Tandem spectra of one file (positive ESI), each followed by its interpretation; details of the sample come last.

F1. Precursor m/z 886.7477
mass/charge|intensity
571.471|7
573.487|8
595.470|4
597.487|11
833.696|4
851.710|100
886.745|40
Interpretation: Best ion formula, uncertain: C55H100NO7+. RT = 527 s.
Annotated peaks: 886.745: precursor; 851.710: C55H95O6+; 597.487: C39H65O4+; 573.487: C37H65O4+; 571.471: C37H63O4+

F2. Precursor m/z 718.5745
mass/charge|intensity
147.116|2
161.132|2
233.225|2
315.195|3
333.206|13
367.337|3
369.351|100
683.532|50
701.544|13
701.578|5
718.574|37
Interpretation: Ion formula C45H77NNaO4+; adduct and structure open. This ion alone may not settle the call. Estimated probability 0.97. RT = 529 s

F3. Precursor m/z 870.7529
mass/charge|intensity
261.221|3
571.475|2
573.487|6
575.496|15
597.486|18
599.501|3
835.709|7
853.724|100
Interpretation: Likely formula C55H96O6 ([M+NH4]+, ion C55H100NO6+). Estimated probability 0.97. RT = 545 s.
Annotated peaks: 853.724: C55H97O6+; 597.486: C39H65O4+; 573.487: C37H65O4+

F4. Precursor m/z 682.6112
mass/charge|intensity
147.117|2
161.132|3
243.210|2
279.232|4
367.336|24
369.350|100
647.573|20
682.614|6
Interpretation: Ion formula C45H80NO3+; adduct and structure open. Estimated probability 1.00. RT = 559 s.
Annotated peaks: 682.614: precursor; 647.573: C45H75O2+; 369.350: C27H45+; 367.336: C27H43+

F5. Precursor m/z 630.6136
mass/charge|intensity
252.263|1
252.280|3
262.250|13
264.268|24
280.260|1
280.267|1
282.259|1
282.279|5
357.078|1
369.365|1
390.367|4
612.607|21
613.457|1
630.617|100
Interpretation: Lipid: Cer 18:1;O2/24:1 (C42H81NO3, [M+H-H2O]+). RT = 577 s.
Annotated peaks: 630.617: precursor; 612.607: C42H78NO+; 282.279: C18H36NO+; 264.268: C18H34N+

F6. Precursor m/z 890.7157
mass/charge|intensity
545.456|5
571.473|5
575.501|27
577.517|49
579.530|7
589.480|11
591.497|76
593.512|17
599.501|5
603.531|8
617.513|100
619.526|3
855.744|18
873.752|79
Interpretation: Best ion formula, uncertain: C57H96NO6+. RT = 578 s.
Annotated peaks: 617.513: C39H69O5+; 599.501: C39H67O4+; 593.512: C37H69O5+; 591.497: C37H67O5+; 589.480: C37H65O5+; 577.517: C37H69O4+; 575.501: C37H67O4+; 571.473: C37H63O4+; 545.456: C35H61O4+

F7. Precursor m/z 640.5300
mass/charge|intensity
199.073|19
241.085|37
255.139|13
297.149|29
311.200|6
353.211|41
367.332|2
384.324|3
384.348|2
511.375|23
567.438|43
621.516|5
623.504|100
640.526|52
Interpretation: Formula C39H71NO4 ([M+Na]+), rings plus double bonds: 5. No structure assigned. RT = 580 s.
Annotated peaks: 640.526: precursor; 623.504: C39H68NaO4+; 567.438: C35H60NaO4+; 511.375: C31H52NaO4+; 255.139: C17H19O2+; 199.073: C11H12NaO2+

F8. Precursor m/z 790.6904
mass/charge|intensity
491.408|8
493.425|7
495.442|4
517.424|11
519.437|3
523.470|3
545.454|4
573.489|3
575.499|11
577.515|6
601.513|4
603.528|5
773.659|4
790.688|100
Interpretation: Ion formula C49H92NO6+; adduct and structure open. Likely class: Glycerolipids. Estimated probability 1.00. RT = 583 s.
Annotated peaks: 790.688: precursor; 573.489: C37H65O4+; 545.454: C35H61O4+; 523.470: C33H63O4+; 517.424: C33H57O4+; 495.442: C31H59O4+; 493.425: C31H57O4+; 491.408: C31H55O4+

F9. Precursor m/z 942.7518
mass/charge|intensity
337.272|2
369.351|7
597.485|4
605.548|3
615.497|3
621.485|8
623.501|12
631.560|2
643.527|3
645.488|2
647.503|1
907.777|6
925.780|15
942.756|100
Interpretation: Level 3: TG 58:11 | C61H96O6 | [M+NH4]+. RT = 589 s.
Annotated peaks: 942.756: precursor; 647.503: C43H67O4+; 645.488: C43H65O4+; 643.527: C41H71O5+; 623.501: C41H67O4+; 621.485: C41H65O4+; 615.497: C39H67O5+; 605.548: C39H73O4+; 597.485: C39H65O4+; 369.351: C27H45+; 337.272: C21H37O3+

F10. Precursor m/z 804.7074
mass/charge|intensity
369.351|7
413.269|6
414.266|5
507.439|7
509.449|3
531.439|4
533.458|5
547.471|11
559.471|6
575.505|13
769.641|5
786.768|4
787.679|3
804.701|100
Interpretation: The ion is best explained as C50H94NO6+. RT = 591 s.
Annotated peaks: 804.701: precursor; 787.679: C50H91O6+; 575.505: C37H67O4+; 559.471: C36H63O4+; 547.471: C35H63O4+; 533.458: C34H61O4+; 531.439: C34H59O4+; 507.439: C32H59O4+; 413.269: C26H37O4+; 369.351: C27H45+

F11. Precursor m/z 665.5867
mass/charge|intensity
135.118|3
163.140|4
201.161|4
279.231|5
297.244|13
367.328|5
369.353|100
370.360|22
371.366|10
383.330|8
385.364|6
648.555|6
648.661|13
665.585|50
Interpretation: [M+H]+ of CE 18:2;O, C45H76O3. Estimated probability 0.93. RT = 595 s.
Annotated peaks: 665.585: precursor; 383.330: C27H43O+; 371.366: C27H47+; 370.360: C27H46+•; 369.353: C27H45+; 297.244: C18H33O3+; 279.231: C18H31O2+

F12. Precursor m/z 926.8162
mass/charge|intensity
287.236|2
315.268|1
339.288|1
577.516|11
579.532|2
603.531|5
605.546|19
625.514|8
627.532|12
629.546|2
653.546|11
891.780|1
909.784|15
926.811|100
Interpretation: The ion is best explained as C59H108NO6+. RT = 636 s.
Annotated peaks: 926.811: precursor; 891.780: C59H103O5+; 627.532: C41H71O4+; 577.516: C37H69O4+; 339.288: C21H39O3+; 315.268: C22H35O+; 287.236: C20H31O+

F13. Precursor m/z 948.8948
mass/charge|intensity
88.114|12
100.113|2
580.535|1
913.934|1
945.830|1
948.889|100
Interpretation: Not annotated. RT = 652 s

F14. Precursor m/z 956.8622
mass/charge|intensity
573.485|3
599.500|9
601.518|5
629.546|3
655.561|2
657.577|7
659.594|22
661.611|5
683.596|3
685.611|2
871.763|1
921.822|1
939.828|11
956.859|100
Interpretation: Ion formula C61H114NO6+; adduct and structure open. Likely class: Glycerolipids. Estimated probability 1.00. RT = 657 s.
Annotated peaks: 956.859: precursor; 685.611: C45H81O4+; 683.596: C45H79O4+; 661.611: C43H81O4+; 659.594: C43H79O4+; 601.518: C39H69O4+; 573.485: C37H65O4+

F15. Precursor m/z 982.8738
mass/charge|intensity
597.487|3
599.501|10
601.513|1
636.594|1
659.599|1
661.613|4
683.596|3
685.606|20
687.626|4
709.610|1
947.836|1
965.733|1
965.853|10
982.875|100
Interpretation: triacylglycerol; TG 60:5; C63H112O6; [M+NH4]+. RT = 660 s.
Annotated peaks: 982.875: precursor; 965.853: C63H113O6+; 709.610: C47H81O4+; 687.626: C45H83O4+; 683.596: C45H79O4+; 661.613: C43H81O4+; 599.501: C39H67O4+; 597.487: C39H65O4+

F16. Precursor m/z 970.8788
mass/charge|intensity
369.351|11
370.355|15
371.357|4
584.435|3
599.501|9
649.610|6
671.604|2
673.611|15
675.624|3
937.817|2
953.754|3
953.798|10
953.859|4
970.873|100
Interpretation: Level 4: C62H116NO6+. RT = 668 s.
Annotated peaks: 970.873: precursor; 953.859: C62H113O6+; 673.611: C44H81O4+; 649.610: C42H81O4+; 599.501: C39H67O4+; 369.351: C27H45+

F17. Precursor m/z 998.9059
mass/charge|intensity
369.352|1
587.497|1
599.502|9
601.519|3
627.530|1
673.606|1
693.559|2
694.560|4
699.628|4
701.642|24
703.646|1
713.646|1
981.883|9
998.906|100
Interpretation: Lipid: TG 61:4 (C64H116O6, [M+NH4]+). RT = 678 s.
Annotated peaks: 998.906: precursor; 981.883: C64H117O6+; 713.646: C47H85O4+; 701.642: C46H85O4+; 699.628: C46H83O4+; 601.519: C39H69O4+; 599.502: C39H67O4+

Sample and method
Method: reversed phase LC-QTOF
Run type: pooled QC
Dataset: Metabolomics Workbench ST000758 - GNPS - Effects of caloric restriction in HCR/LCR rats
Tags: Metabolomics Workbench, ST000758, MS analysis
